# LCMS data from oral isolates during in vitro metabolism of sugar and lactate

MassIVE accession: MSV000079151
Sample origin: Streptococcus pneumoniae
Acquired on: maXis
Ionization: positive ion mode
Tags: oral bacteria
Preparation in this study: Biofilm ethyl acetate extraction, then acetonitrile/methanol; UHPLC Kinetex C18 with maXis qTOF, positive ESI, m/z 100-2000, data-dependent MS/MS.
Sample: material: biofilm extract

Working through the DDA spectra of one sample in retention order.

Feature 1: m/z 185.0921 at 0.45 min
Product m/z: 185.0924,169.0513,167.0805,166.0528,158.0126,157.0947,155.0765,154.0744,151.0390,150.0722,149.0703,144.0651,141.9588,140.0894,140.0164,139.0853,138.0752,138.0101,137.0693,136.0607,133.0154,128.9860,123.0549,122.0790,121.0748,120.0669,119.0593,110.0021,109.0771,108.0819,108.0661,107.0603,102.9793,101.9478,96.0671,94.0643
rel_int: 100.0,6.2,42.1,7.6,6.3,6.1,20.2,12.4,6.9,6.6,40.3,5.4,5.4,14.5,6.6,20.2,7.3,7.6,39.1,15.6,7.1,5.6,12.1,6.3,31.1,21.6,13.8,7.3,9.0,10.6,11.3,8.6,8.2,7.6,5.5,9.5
ann: precursor,-,C8H11N2O2+ (H2O lost),-,-,-,-,-,-,-,C8H9N2O+ (2 H2O lost),C6H10NO3+ (C2H3N lost),-,-,-,C7H11N2O+ (CH2O2 lost),-,-,C7H9N2O+ (CH4O2 lost),-,-,-,C6H7N2O+ (C2H6O2 lost),-,C7H9N2+ (CH2O2 + H2O lost),C4H10NO3+ (C4H3N lost),C7H7N2+ (CH6O3 lost),-,C6H9N2+ (C2H4O3 lost),C7H10N+ (CH3NO3 lost),C3H10NO3+ (C5H3N lost),C6H7N2+ (C2H6O3 lost),-,-,-,C6H8N+ (C2H5NO3 lost)
C8H13N2O3+; most likely C8H12N2O3 as [M+H]+. No structure assigned.

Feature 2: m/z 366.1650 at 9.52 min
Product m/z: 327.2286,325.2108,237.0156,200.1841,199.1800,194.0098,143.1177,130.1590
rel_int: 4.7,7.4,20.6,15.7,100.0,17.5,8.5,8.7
ann: -,-,C10H9N2OS2+,-,C11H23N2O+,C9H8NS2+,C7H15N2O+,C8H20N+
C18H28N3OS2+; most likely C18H27N3OS2 as [M+H]+. No structure assigned. Likely class: Benzothiazoles.

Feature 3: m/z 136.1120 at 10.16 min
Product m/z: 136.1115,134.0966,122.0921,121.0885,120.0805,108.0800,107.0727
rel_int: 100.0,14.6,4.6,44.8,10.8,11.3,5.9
ann: precursor,-,-,-,C8H10N+ (CH4 lost),C7H10N+ (C2H4 lost),-
The ion is C9H14N+.

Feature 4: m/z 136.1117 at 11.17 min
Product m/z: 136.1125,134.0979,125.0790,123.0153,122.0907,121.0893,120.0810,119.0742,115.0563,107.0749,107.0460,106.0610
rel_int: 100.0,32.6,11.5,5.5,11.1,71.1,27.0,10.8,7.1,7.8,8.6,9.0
ann: precursor,-,-,-,-,-,C8H10N+ (CH4 lost),-,-,-,-,-
The ion is C9H14N+.

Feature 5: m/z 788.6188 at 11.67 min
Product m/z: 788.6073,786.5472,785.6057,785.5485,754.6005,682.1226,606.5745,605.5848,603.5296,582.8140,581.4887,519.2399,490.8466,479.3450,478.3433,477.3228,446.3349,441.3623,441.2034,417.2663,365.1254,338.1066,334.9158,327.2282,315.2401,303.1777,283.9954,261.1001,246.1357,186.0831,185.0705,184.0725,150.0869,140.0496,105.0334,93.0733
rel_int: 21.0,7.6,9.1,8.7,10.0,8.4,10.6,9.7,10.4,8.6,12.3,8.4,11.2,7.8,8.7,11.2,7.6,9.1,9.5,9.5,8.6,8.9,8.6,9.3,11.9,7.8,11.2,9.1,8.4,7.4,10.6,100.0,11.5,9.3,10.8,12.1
ann: precursor,-,-,-,-,-,-,C40H77O3+,C39H71O4+,-,C32H70O6P+,-,-,C25H52O6P+,-,-,C24H49NO4P+,-,-,-,-,-,-,-,-,-,-,-,C11H20NO5+,-,-,C5H15NO4P+,-,C10H6N+,C7H5O+,-
Lipid: PC 36:1 (C44H86NO8P, [M+H]+).

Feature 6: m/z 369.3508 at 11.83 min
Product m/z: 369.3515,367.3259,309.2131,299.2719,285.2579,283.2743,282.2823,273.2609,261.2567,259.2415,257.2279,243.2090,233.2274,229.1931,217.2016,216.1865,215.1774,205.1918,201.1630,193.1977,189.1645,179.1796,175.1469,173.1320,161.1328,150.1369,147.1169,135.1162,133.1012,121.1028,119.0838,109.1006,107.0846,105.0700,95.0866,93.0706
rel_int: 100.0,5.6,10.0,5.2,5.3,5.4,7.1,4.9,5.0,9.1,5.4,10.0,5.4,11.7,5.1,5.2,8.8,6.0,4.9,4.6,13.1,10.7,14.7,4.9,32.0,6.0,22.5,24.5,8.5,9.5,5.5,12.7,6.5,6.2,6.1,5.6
ann: precursor,-,-,C22H35+ (C5H10 lost),C21H33+ (C6H12 lost),-,-,-,C19H33+,C19H31+,C19H29+,C18H27+,C17H29+,C17H25+,-,-,C16H23+,-,C15H21+,-,C14H21+,C13H23+,C13H19+,C13H17+,C12H17+,-,C11H15+,C10H15+,C10H13+,-,C9H11+,C8H13+,C8H11+,C8H9+,C7H11+,C7H9+
Best ion formula, uncertain: C27H45+.

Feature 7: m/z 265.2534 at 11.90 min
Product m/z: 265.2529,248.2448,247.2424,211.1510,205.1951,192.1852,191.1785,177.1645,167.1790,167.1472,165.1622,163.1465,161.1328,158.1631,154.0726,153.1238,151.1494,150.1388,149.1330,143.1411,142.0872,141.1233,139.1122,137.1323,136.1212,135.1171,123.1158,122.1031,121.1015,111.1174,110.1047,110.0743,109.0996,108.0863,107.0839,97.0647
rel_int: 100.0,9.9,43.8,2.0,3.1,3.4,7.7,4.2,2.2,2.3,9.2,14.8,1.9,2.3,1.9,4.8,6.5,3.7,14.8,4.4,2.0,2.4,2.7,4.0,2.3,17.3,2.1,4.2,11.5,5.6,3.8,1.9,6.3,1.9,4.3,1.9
ann: precursor,-,C18H31+ (H2O lost),-,C15H25+ (C3H8O lost),-,C14H23+ (C4H10O lost),C13H21+ (C5H12O lost),C12H23+ (C6H10O lost),-,C12H21+,C12H19+,-,-,-,-,C11H19+,-,C11H17+,C9H19O+,-,-,C9H15O+,C10H17+,-,C10H15+,C9H15+,-,C9H13+,C8H15+,-,-,C8H13+,-,C8H11+,C6H9O+
The ion is C18H33O+.

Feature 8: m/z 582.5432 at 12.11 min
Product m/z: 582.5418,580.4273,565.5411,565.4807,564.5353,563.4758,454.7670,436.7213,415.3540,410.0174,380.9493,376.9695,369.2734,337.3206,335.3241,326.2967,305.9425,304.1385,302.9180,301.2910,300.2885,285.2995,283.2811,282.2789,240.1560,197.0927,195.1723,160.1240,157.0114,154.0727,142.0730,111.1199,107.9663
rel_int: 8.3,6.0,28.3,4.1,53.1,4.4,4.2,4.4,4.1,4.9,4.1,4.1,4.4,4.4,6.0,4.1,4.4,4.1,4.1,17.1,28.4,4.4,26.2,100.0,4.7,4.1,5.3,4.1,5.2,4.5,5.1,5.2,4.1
ann: precursor,-,-,-,C36H70NO3+ (H2O lost),-,-,-,-,-,-,-,-,-,-,-,-,-,-,C22H37+,C18H38NO2+,-,-,C18H36NO+,-,-,C13H23O+,-,-,-,-,-,-
C36H72NO4+; most likely C36H71NO4 as [M+H]+. No structure assigned.

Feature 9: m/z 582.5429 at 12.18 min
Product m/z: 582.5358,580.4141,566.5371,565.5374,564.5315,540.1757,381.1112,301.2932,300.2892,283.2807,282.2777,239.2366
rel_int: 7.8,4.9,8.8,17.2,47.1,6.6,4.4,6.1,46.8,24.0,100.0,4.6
ann: -,-,-,-,C36H70NO3+ (H2O lost),-,-,-,C18H38NO2+,-,C18H36NO+,C16H31O+
C36H72NO4+; most likely C36H71NO4 as [M+H]+. No structure assigned.

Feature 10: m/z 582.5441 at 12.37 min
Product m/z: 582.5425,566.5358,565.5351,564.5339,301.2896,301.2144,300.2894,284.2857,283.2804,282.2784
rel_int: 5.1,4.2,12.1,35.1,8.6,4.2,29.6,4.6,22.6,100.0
ann: precursor,-,-,C36H70NO3+ (H2O lost),C22H37+,-,C18H38NO2+,-,-,C18H36NO+
C36H72NO4+; most likely C36H71NO4 as [M+H]+. No structure assigned.

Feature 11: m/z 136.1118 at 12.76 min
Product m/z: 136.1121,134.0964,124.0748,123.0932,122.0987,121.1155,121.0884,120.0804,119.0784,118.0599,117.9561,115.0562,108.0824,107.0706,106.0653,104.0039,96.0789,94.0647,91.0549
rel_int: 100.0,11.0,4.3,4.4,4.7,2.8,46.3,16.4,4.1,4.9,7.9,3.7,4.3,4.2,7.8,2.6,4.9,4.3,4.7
ann: precursor,-,-,-,-,-,-,C8H10N+ (CH4 lost),-,-,-,-,C7H10N+ (C2H4 lost),-,C7H8N+ (C2H6 lost),-,C6H10N+ (C3H4 lost),C6H8N+ (C3H6 lost),C7H7+ (C2H7N lost)
The ion is C9H14N+.

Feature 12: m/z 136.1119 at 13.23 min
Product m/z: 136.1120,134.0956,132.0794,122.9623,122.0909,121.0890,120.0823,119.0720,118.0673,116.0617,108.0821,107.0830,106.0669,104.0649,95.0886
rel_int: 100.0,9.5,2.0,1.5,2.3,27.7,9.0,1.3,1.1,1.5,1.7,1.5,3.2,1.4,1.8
ann: precursor,-,-,-,-,-,C8H10N+ (CH4 lost),-,-,-,C7H10N+ (C2H4 lost),-,-,-,-
The ion is C9H14N+.

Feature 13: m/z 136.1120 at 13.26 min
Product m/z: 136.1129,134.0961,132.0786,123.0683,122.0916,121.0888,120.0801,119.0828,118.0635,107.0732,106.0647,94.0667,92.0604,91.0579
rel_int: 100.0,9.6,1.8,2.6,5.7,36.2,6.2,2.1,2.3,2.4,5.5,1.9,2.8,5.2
ann: precursor,-,-,-,-,-,C8H10N+ (CH4 lost),-,-,-,C7H8N+ (C2H6 lost),C6H8N+ (C3H6 lost),-,-
The ion is C9H14N+.
